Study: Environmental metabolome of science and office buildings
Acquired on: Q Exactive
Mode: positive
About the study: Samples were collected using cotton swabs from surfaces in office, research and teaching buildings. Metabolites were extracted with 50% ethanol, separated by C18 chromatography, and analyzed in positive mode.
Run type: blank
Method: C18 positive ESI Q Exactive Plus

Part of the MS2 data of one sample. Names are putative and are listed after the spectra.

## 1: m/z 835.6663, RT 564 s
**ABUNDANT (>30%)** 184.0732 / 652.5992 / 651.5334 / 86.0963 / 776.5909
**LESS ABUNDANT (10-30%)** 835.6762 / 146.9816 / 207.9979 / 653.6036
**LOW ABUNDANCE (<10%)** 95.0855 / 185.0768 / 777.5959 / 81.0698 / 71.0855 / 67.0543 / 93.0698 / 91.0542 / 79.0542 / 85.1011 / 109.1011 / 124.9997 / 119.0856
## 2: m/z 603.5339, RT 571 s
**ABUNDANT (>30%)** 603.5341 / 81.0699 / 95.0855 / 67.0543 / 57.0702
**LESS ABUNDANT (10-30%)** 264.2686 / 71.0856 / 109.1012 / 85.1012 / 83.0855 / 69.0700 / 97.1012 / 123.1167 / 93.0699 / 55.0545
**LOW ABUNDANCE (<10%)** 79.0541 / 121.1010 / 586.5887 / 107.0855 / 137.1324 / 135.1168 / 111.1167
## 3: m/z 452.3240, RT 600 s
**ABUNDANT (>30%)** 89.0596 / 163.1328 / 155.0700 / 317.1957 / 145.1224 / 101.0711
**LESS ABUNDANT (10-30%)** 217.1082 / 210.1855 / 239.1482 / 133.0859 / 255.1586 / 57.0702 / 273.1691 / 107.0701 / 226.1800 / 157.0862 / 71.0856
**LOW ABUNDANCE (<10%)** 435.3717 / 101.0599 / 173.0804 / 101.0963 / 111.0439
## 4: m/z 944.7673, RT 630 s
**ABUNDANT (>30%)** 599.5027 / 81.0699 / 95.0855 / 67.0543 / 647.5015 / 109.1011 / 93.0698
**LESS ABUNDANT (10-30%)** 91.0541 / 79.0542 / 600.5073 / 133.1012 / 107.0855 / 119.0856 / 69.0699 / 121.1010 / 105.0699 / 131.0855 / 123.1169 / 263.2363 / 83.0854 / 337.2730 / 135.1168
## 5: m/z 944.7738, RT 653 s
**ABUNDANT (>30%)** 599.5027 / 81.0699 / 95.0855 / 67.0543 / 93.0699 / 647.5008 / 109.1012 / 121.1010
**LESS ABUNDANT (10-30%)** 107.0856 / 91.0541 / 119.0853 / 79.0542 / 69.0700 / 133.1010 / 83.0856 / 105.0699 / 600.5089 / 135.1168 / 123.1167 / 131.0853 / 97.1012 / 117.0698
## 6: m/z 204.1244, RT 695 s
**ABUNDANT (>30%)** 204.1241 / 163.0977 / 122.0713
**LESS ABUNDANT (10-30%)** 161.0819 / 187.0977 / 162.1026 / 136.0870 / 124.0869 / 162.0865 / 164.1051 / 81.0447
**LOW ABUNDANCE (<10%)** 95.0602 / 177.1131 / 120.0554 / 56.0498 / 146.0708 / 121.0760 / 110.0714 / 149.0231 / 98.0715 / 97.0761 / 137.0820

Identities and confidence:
1 (835.6663): The ion is C47H93N2NaO6P+. Likely class: Sphingolipids.
2 (603.5339): Fragments: 109.1012 C8H13+, 95.0855 C7H11+, 81.0699 C6H9+, 71.0856 C5H11+, 67.0543 C5H7+, 57.0702 C4H9+. C39H71O4+; most likely C39H72O5 as [M+H-H2O]+. No structure assigned. Likely class: Glycerolipids. Confidence 0.90.
3 (452.3240): The ion is C22H46NO8+.
4 (944.7673): Lipid: TG 58:10 (C61H98O6, [M+NH4]+).
5 (944.7738): [M+NH4]+ of TG 58:10, C61H98O6 (rule-based lipid annotation).
6 (204.1244): The ion is C10H14N5+.
